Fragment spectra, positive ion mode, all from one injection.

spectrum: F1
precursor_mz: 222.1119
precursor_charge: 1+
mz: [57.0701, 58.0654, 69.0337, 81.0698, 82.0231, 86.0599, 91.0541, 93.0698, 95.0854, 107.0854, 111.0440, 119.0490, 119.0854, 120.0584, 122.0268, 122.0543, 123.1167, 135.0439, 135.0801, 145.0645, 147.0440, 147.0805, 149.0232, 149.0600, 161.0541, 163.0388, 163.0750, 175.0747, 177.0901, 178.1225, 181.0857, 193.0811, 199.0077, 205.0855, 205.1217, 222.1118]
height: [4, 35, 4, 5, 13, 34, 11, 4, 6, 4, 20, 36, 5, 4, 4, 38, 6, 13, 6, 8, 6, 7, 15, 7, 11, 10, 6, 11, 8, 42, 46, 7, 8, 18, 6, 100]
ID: Composition C12H16NO3+; not identified further. Retention time: 22 s.
Assigned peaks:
- 222.1118 C12H16NO3+ (precursor)
- 205.0855 C12H13O3+ (loss of NH3)
- 181.0857 C10H13O3+ (loss of C2H3N)
- 178.1225 C11H16NO+ (loss of CO2)
- 177.0901 C11H13O2+ (loss of CH3NO)
- 175.0747 C11H11O2+ (loss of CH5NO)
- 163.0750 C10H11O2+ (loss of C2H5NO)
- 163.0388 C9H7O3+ (loss of C3H9N)
- 149.0600 C9H9O2+ (loss of C3H7NO)
- 149.0232 C8H5O3+ (loss of C4H11N)
- 147.0805 C10H11O+ (loss of C2H5NO2)
- 147.0440 C9H7O2+ (loss of C3H9NO)
- 145.0645 C10H9O+ (loss of C2H7NO2)
- 135.0801 C9H11O+ (loss of C3H5NO2)
- 135.0439 C8H7O2+ (loss of C4H9NO)
- 123.1167 C9H15+ (loss of C3HNO3)
- 119.0854 C9H11+ (loss of C3H5NO3)
- 119.0490 C8H7O+ (loss of C4H9NO2)
- 111.0440 C6H7O2+ (loss of C6H9NO)
- 107.0854 C8H11+ (loss of C4H5NO3)
- 95.0854 C7H11+ (loss of C5H5NO3)
- 93.0698 C7H9+ (loss of C5H7NO3)
- 91.0541 C7H7+ (loss of C5H9NO3)
- 86.0599 C4H8NO+ (loss of C8H8O2)
- 81.0698 C6H9+ (loss of C6H7NO3)
- 69.0337 C4H5O+ (loss of C8H11NO2)
- 58.0654 C3H8N+ (loss of C9H8O3)
- 57.0701 C4H9+ (loss of C8H7NO3)

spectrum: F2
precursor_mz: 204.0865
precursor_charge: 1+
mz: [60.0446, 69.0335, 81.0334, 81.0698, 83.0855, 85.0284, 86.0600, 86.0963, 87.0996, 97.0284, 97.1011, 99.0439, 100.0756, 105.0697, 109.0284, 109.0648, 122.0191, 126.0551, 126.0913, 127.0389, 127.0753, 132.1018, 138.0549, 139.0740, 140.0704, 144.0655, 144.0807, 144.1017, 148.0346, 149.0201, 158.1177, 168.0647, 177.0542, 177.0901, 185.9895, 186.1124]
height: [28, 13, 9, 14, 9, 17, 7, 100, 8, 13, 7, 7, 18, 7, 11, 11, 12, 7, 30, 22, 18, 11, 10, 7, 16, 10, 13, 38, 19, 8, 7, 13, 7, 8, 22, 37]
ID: Composition C8H14NO5+; not identified further. Retention time: 28 s.
Assigned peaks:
- 168.0647 C8H10NO3+ (loss of 2 H2O)
- 144.0655 C6H10NO3+ (loss of C2H4O2)
- 140.0704 C7H10NO2+ (loss of CH2O2 + H2O)
- 138.0549 C7H8NO2+ (loss of CH6O3)
- 132.1018 C6H14NO2+ (loss of C2O3)
- 127.0753 C7H11O2+ (loss of CH3NO3)
- 127.0389 C6H7O3+ (loss of C2H7NO2)
- 126.0913 C7H12NO+ (loss of CH2O4)
- 126.0551 C6H8NO2+ (loss of C2H6O3)
- 109.0648 C7H9O+ (loss of CH5NO4)
- 109.0284 C6H5O2+ (loss of C2H9NO3)
- 100.0756 C5H10NO+ (loss of C3H4O4)
- 99.0439 C5H7O2+ (loss of C3H7NO3)
- 97.1011 C7H13+ (loss of CHNO5)
- 97.0284 C5H5O2+ (loss of C3H9NO3)
- 86.0963 C5H12N+ (loss of C3H2O5)
- 86.0600 C4H8NO+ (loss of C4H6O4)
- 85.0284 C4H5O2+ (loss of C4H9NO3)
- 83.0855 C6H11+ (loss of C2H3NO5)
- 81.0698 C6H9+ (loss of C2H5NO5)
- 81.0334 C5H5O+ (loss of C3H9NO4)
- 69.0335 C4H5O+ (loss of C4H9NO4)
- 60.0446 C2H6NO+ (loss of C6H8O4)

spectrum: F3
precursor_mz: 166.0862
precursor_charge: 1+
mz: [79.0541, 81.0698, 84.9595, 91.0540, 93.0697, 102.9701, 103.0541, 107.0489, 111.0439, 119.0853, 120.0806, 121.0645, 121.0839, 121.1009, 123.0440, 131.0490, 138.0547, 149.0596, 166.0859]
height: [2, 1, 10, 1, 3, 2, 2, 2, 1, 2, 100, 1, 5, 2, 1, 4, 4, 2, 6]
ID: Composition C9H12NO2+; not identified further. Retention time: 27 s.
Assigned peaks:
- 166.0859 C9H12NO2+ (precursor)
- 120.0806 C8H10N+ (loss of CH2O2)

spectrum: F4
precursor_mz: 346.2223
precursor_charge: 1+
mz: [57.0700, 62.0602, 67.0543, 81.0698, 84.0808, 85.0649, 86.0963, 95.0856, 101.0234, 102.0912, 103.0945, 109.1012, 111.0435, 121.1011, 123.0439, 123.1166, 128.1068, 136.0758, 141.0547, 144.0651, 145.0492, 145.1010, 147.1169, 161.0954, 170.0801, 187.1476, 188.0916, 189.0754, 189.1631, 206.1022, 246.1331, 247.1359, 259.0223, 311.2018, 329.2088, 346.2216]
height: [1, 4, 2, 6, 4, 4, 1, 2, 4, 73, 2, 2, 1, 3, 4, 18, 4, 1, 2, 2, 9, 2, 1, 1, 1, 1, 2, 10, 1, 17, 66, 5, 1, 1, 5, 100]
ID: C17H32NO6+; most likely C17H31NO6 as [M+H]+. No structure assigned. Retention time: 39 s.
Chance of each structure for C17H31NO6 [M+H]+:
- CC1(C)CC(O)CC(C)(C)N1CCOC(=O)CCC(=O)OCCO (in silico) (0.16)
- COC(=O)CC(OCCN1C(C)(C)CC(O)CC1(C)C)C(=O)OC (0.03)
- something else (0.81)
Assigned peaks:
- 346.2216 C17H32NO6+ (precursor)
- 246.1331 C11H20NO5+ (loss of C6H12O)
- 206.1022 C8H16NO5+ (loss of C9H16O)
- 189.0754 C8H13O5+ (loss of C9H19NO)
- 145.0492 C6H9O4+
- 128.1068 C7H14NO+
- 123.1166 C9H15+
- 123.0439 C7H7O2+
- 102.0912 C5H12NO+
- 101.0234 C4H5O3+
- 85.0649 C5H9O+
- 84.0808 C5H10N+
- 81.0698 C6H9+
- 62.0602 C2H8NO+

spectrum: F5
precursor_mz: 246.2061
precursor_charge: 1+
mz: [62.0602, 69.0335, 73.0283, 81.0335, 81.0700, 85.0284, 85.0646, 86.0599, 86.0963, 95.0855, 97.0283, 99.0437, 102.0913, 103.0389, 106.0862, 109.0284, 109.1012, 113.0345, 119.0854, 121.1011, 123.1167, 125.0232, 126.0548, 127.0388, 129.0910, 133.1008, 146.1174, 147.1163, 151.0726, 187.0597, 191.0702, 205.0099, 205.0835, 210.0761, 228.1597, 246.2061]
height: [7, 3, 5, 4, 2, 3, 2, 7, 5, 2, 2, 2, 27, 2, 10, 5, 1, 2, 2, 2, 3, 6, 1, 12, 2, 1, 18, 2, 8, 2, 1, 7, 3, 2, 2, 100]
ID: Composition C13H28NO3+; not identified further. Retention time: 25 s.
Assigned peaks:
- 246.2061 C13H28NO3+ (precursor)
- 147.1163 C11H15+ (loss of C2H13NO3)
- 146.1174 C7H16NO2+ (loss of C6H12O)
- 133.1008 C10H13+ (loss of C3H15NO3)
- 129.0910 C7H13O2+ (loss of C6H15NO)
- 123.1167 C9H15+ (loss of C4H13NO3)
- 119.0854 C9H11+ (loss of C4H17NO3)
- 109.1012 C8H13+ (loss of C5H15NO3)
- 106.0862 C4H12NO2+ (loss of C9H16O)
- 103.0389 C4H7O3+ (loss of C9H21N)
- 102.0913 C5H12NO+ (loss of C8H16O2)
- 99.0437 C5H7O2+ (loss of C8H21NO)
- 97.0283 C5H5O2+ (loss of C8H23NO)
- 95.0855 C7H11+ (loss of C6H17NO3)
- 86.0963 C5H12N+ (loss of C8H16O3)
- 86.0599 C4H8NO+ (loss of C9H20O2)
- 85.0646 C5H9O+ (loss of C8H19NO2)
- 85.0284 C4H5O2+ (loss of C9H23NO)
- 81.0700 C6H9+ (loss of C7H19NO3)
- 81.0335 C5H5O+ (loss of C8H23NO2)
- 73.0283 C3H5O2+ (loss of C10H23NO)
- 69.0335 C4H5O+ (loss of C9H23NO2)
- 62.0602 C2H8NO+ (loss of C11H20O2)

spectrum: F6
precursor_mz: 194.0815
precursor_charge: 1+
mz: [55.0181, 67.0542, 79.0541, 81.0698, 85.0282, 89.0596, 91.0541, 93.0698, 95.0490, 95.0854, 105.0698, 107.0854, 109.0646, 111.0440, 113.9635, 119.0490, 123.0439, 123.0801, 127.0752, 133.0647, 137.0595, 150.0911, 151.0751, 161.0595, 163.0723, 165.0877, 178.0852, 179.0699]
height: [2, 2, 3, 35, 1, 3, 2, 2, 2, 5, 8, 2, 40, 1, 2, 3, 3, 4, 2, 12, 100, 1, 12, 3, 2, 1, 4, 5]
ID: Composition C10H12NO3+; not identified further. Retention time: 33 s.
Assigned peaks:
- 151.0751 C9H11O2+ (loss of HNCO)
- 137.0595 C8H9O2+ (loss of C2H3NO)
- 133.0647 C9H9O+ (loss of CH3NO2)
- 123.0801 C8H11O+ (loss of C2HNO2)
- 109.0646 C7H9O+ (loss of C3H3NO2)
- 105.0698 C8H9+ (loss of C2H3NO3)
- 95.0854 C7H11+ (loss of C3HNO3)
- 81.0698 C6H9+ (loss of C4H3NO3)

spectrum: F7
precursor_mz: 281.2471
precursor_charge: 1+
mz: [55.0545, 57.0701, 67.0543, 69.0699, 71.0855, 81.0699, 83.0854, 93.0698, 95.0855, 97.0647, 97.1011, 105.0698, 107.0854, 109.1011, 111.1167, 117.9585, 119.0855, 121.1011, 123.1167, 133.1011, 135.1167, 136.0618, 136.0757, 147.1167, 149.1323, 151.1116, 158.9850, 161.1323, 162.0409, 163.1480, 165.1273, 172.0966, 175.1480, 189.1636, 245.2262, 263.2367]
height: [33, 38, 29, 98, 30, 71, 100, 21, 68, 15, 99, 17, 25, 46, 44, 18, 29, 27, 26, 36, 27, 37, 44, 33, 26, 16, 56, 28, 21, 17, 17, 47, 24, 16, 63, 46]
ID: Composition C18H33O2+; not identified further. Class: Fatty Acyls. Retention time: 40 s.
Assigned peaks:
- 263.2367 C18H31O+ (loss of H2O)
- 245.2262 C18H29+ (loss of 2 H2O)
- 165.1273 C11H17O+ (loss of C7H16O)
- 163.1480 C12H19+ (loss of C6H14O2)
- 151.1116 C10H15O+ (loss of C8H18O)
- 149.1323 C11H17+ (loss of C7H16O2)
- 147.1167 C11H15+ (loss of C7H18O2)
- 135.1167 C10H15+ (loss of C8H18O2)
- 133.1011 C10H13+ (loss of C8H20O2)
- 123.1167 C9H15+ (loss of C9H18O2)
- 119.0855 C9H11+ (loss of C9H22O2)
- 111.1167 C8H15+ (loss of C10H18O2)
- 109.1011 C8H13+ (loss of C10H20O2)
- 107.0854 C8H11+ (loss of C10H22O2)
- 105.0698 C8H9+ (loss of C10H24O2)
- 97.1011 C7H13+ (loss of C11H20O2)
- 97.0647 C6H9O+ (loss of C12H24O)
- 95.0855 C7H11+ (loss of C11H22O2)
- 93.0698 C7H9+ (loss of C11H24O2)
- 83.0854 C6H11+ (loss of C12H22O2)
- 81.0699 C6H9+
- 71.0855 C5H11+
- 69.0699 C5H9+
- 67.0543 C5H7+
- 57.0701 C4H9+
- 55.0545 C4H7+

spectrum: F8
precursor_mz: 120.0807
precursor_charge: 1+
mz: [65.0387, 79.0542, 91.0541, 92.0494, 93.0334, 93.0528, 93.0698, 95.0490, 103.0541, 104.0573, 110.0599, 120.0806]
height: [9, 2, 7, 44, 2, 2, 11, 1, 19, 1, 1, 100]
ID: Composition C8H10N+; not identified further. Retention time: 27 s.
Assigned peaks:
- 120.0806 C8H10N+ (precursor)
- 103.0541 C8H7+ (loss of NH3)
- 93.0698 C7H9+ (loss of HCN)
- 92.0494 C6H6N+ (loss of C2H4)
- 91.0541 C7H7+ (loss of CH3N)
- 79.0542 C6H7+ (loss of C2H3N)
- 65.0387 C5H5+ (loss of C3H5N)

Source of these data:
Species: Alternaria
MS platform: Q Exactive
Extract: ethyl acetate
Method: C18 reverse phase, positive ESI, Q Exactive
Material: fungal culture extract
Time: 3 weeks
Dataset: Chemical and Genetic Fungal Diversity
Tags: LCMS, ALTERNARIA
